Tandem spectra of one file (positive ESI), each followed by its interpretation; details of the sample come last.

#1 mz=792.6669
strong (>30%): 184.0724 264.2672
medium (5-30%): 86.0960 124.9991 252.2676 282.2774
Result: Unknown. RT 876 s.

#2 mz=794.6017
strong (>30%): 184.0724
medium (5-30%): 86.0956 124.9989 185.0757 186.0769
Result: Level 3: PC O-38:5 | C46H84NO7P | [M+H]+. Only the total of carbons and double bonds is known. RT 878 s.
Peaks:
- m/z 184.0724 C5H15NO4P+
- m/z 124.9989 C2H6O4P+
- m/z 86.0956 C5H12N+

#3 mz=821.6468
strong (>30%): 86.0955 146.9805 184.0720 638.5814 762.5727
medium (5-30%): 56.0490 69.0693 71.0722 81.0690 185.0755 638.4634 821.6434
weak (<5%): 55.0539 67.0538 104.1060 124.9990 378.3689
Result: C46H91N2NaO6P+; most likely C46H91N2O6P as [M+Na]+. No structure assigned. Class: Sphingolipids. Estimated probability 0.97. RT 880 s.
Peaks:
- m/z 821.6434 precursor
- m/z 762.5727 C43H82NNaO6P+ (loss of C3H9N)
- m/z 146.9805 C2H5NaO4P+
- m/z 104.1060 C5H14NO+
- m/z 86.0955 C5H12N+
- m/z 81.0690 C6H9+
- m/z 69.0693 C5H9+
- m/z 67.0538 C5H7+
- m/z 56.0490 C3H6N+
- m/z 55.0539 C4H7+

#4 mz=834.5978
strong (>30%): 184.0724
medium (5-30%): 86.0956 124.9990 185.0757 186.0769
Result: phosphatidylcholine; PC 40:6; C48H84NO8P; [M+H]+. Only the total of carbons and double bonds is known. RT 882 s.
Peaks:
- m/z 184.0724 C5H15NO4P+
- m/z 124.9990 C2H6O4P+
- m/z 86.0956 C5H12N+

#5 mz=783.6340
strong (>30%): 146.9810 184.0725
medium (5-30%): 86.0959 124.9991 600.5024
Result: C45H88N2O6P+; most likely C45H87N2O6P as [M+H]+. No structure assigned. Estimated probability 0.92. RT 885 s.
Peaks:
- m/z 184.0725 C5H15NO4P+
- m/z 124.9991 C2H6O4P+
- m/z 86.0959 C5H12N+

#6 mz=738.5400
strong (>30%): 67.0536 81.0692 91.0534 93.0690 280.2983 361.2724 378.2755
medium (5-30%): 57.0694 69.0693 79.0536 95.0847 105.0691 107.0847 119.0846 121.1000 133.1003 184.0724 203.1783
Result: Composition C42H77NO7P+; not identified further. Class: Glycerophospholipids. Estimated probability 0.99. RT 885 s.
Peaks:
- m/z 378.2755 C26H36NO+
- m/z 280.2983 C19H38N+
- m/z 203.1783 C15H23+
- m/z 184.0724 C5H15NO4P+
- m/z 133.1003 C10H13+
- m/z 121.1000 C9H13+
- m/z 119.0846 C9H11+
- m/z 107.0847 C8H11+
- m/z 105.0691 C8H9+
- m/z 95.0847 C7H11+
- m/z 93.0690 C7H9+
- m/z 91.0534 C7H7+
- m/z 81.0692 C6H9+
- m/z 79.0536 C6H7+
- m/z 69.0693 C5H9+
- m/z 67.0536 C5H7+
- m/z 57.0694 C4H9+

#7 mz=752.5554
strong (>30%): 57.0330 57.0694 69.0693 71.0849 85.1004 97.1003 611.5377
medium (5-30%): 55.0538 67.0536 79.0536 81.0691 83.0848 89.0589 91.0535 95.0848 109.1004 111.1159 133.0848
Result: Composition C43H79NO7P+; not identified further. Class: Glycerophospholipids. Estimated probability 0.92. RT 886 s.
Peaks:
- m/z 111.1159 C8H15+
- m/z 109.1004 C8H13+
- m/z 97.1003 C7H13+
- m/z 95.0848 C7H11+
- m/z 91.0535 C7H7+
- m/z 85.1004 C6H13+
- m/z 83.0848 C6H11+
- m/z 81.0691 C6H9+
- m/z 79.0536 C6H7+
- m/z 71.0849 C5H11+
- m/z 69.0693 C5H9+
- m/z 67.0536 C5H7+
- m/z 57.0694 C4H9+
- m/z 57.0330 C3H5O+
- m/z 55.0538 C4H7+

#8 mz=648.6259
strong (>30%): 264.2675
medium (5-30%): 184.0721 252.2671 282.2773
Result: ceramide; Cer 18:1;O2/24:1; C42H81NO3; [M+H]+. RT 886 s.
Peaks:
- m/z 282.2773 C18H36NO+
- m/z 264.2675 C18H34N+
- m/z 252.2671 C17H34N+

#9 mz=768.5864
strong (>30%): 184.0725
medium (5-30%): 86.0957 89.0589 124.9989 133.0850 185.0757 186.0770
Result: Composition C44H83NO7P+; not identified further. Class: Glycerophospholipids. Estimated probability 0.96. RT 886 s.
Peaks:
- m/z 184.0725 C5H15NO4P+
- m/z 124.9989 C2H6O4P+
- m/z 86.0957 C5H12N+

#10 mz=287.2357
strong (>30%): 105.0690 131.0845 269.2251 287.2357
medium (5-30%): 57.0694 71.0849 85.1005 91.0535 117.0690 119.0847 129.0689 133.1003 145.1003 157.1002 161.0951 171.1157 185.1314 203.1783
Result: Composition C20H31O+; not identified further. Estimated probability 1.00. RT 888 s.
Peaks:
- m/z 287.2357 precursor
- m/z 269.2251 C20H29+ (loss of H2O)
- m/z 203.1783 C15H23+ (loss of C5H8O)
- m/z 185.1314 C14H17+
- m/z 171.1157 C13H15+
- m/z 161.0951 C11H13O+
- m/z 157.1002 C12H13+
- m/z 145.1003 C11H13+
- m/z 133.1003 C10H13+
- m/z 131.0845 C10H11+
- m/z 129.0689 C10H9+
- m/z 119.0847 C9H11+
- m/z 117.0690 C9H9+
- m/z 105.0690 C8H9+
- m/z 91.0535 C7H7+
- m/z 85.1005 C6H13+
- m/z 71.0849 C5H11+
- m/z 57.0694 C4H9+

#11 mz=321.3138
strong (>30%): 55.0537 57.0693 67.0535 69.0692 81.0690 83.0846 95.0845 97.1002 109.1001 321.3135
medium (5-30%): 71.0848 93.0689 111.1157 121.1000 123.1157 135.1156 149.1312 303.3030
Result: Composition C22H41O+; not identified further. Class: Fatty Acyls. Estimated probability 1.00. RT 890 s.
Peaks:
- m/z 321.3135 precursor
- m/z 303.3030 C22H39+ (loss of H2O)
- m/z 149.1312 C11H17+
- m/z 135.1156 C10H15+
- m/z 123.1157 C9H15+
- m/z 121.1000 C9H13+
- m/z 111.1157 C8H15+
- m/z 109.1001 C8H13+
- m/z 97.1002 C7H13+
- m/z 95.0845 C7H11+
- m/z 93.0689 C7H9+
- m/z 83.0846 C6H11+
- m/z 81.0690 C6H9+
- m/z 71.0848 C5H11+
- m/z 69.0692 C5H9+
- m/z 67.0535 C5H7+
- m/z 57.0693 C4H9+
- m/z 55.0537 C4H7+

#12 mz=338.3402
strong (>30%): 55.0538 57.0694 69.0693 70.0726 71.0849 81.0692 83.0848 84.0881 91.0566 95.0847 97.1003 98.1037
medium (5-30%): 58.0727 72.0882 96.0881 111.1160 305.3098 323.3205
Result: Composition C22H44NO+; not identified further. Estimated probability 0.97. RT 891 s.
Peaks:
- m/z 111.1160 C8H15+
- m/z 97.1003 C7H13+
- m/z 95.0847 C7H11+
- m/z 83.0848 C6H11+
- m/z 81.0692 C6H9+
- m/z 71.0849 C5H11+
- m/z 69.0693 C5H9+
- m/z 57.0694 C4H9+
- m/z 55.0538 C4H7+

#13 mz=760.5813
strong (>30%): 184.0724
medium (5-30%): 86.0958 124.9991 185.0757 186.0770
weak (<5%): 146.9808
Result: C42H83NO8P+; most likely C42H82NO8P as [M+H]+. No structure assigned. Class: Glycerophospholipids. Estimated probability 0.96. RT 892 s.
Peaks:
- m/z 184.0724 C5H15NO4P+
- m/z 124.9991 C2H6O4P+
- m/z 86.0958 C5H12N+

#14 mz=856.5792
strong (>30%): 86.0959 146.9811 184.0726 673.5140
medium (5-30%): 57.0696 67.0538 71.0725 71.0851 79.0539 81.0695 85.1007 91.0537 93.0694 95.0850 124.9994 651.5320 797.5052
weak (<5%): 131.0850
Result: C48H84NNaO8P+; most likely C48H84NO8P as [M+Na]+. No structure assigned. Class: Glycerophospholipids. Estimated probability 0.91. RT 893 s.
Peaks:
- m/z 797.5052 C45H75NaO8P+ (loss of C3H9N)
- m/z 146.9811 C2H5NaO4P+
- m/z 131.0850 C10H11+
- m/z 95.0850 C7H11+
- m/z 93.0694 C7H9+
- m/z 91.0537 C7H7+
- m/z 86.0959 C5H12N+
- m/z 85.1007 C6H13+
- m/z 81.0695 C6H9+
- m/z 79.0539 C6H7+
- m/z 71.0851 C5H11+
- m/z 67.0538 C5H7+
- m/z 57.0696 C4H9+

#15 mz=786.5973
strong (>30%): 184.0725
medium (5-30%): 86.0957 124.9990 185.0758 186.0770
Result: [M+H]+ of PC 36:2, C44H84NO8P (rule-based lipid annotation). RT 894 s.
Peaks:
- m/z 184.0725 C5H15NO4P+
- m/z 124.9990 C2H6O4P+
- m/z 86.0957 C5H12N+

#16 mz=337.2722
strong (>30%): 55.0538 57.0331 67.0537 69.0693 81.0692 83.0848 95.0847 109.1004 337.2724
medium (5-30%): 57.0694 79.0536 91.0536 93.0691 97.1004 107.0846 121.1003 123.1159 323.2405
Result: Composition C21H37O3+; not identified further. Estimated probability 1.00. RT 894 s.
Peaks:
- m/z 337.2724 precursor
- m/z 123.1159 C9H15+
- m/z 121.1003 C9H13+
- m/z 109.1004 C8H13+
- m/z 107.0846 C8H11+
- m/z 97.1004 C7H13+
- m/z 95.0847 C7H11+
- m/z 93.0691 C7H9+
- m/z 91.0536 C7H7+
- m/z 83.0848 C6H11+
- m/z 81.0692 C6H9+
- m/z 79.0536 C6H7+
- m/z 69.0693 C5H9+
- m/z 67.0537 C5H7+
- m/z 57.0694 C4H9+
- m/z 57.0331 C3H5O+
- m/z 55.0538 C4H7+

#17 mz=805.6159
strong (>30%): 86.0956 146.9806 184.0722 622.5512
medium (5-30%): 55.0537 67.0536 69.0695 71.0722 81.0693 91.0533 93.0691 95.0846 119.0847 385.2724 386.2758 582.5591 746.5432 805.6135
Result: [M+Na]+ of SM 40:3;O2, C45H87N2O6P. Estimated probability 0.97. RT 894 s.
Peaks:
- m/z 805.6135 precursor
- m/z 622.5512 C42H72NO2+
- m/z 386.2758 C19H42NNaO3P+
- m/z 146.9806 C2H5NaO4P+
- m/z 119.0847 C9H11+
- m/z 95.0846 C7H11+
- m/z 93.0691 C7H9+
- m/z 91.0533 C7H7+
- m/z 86.0956 C5H12N+
- m/z 81.0693 C6H9+
- m/z 69.0695 C5H9+
- m/z 67.0536 C5H7+
- m/z 55.0537 C4H7+

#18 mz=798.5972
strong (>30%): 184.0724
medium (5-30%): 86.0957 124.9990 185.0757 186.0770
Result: Composition C45H85NO8P+; not identified further. Class: Glycerophospholipids. Estimated probability 0.99. RT 894 s.
Peaks:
- m/z 184.0724 C5H15NO4P+
- m/z 124.9990 C2H6O4P+
- m/z 86.0957 C5H12N+

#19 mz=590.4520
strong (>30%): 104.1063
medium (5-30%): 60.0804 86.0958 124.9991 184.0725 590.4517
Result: Composition C32H65NO6P+; not identified further. Class: Glycerophospholipids. Estimated probability 0.98. RT 895 s.
Peaks:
- m/z 590.4517 precursor
- m/z 184.0725 C5H15NO4P+
- m/z 124.9991 C2H6O4P+
- m/z 104.1063 C5H14NO+
- m/z 86.0958 C5H12N+
- m/z 60.0804 C3H10N+

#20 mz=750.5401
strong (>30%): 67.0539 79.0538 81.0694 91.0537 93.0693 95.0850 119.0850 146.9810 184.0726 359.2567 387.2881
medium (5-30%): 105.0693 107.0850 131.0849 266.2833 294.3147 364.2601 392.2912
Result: Composition C43H77NO7P+; not identified further. Class: Glycerophospholipids. Estimated probability 1.00. RT 896 s.
Peaks:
- m/z 392.2912 C27H38NO+
- m/z 364.2601 C25H34NO+
- m/z 184.0726 C5H15NO4P+
- m/z 131.0849 C10H11+
- m/z 119.0850 C9H11+
- m/z 107.0850 C8H11+
- m/z 105.0693 C8H9+
- m/z 95.0850 C7H11+
- m/z 93.0693 C7H9+
- m/z 91.0537 C7H7+
- m/z 81.0694 C6H9+
- m/z 79.0538 C6H7+
- m/z 67.0539 C5H7+

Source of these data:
Organism: Homo sapiens
Mass spectrometer: Orbitrap Fusion Lumos
Group: suite 1 material A
Extract: cold ethanol protein precipitation
Method: C18 HSS T3, positive mode
Material: plasma (NIST RM 8231 suite)
Study: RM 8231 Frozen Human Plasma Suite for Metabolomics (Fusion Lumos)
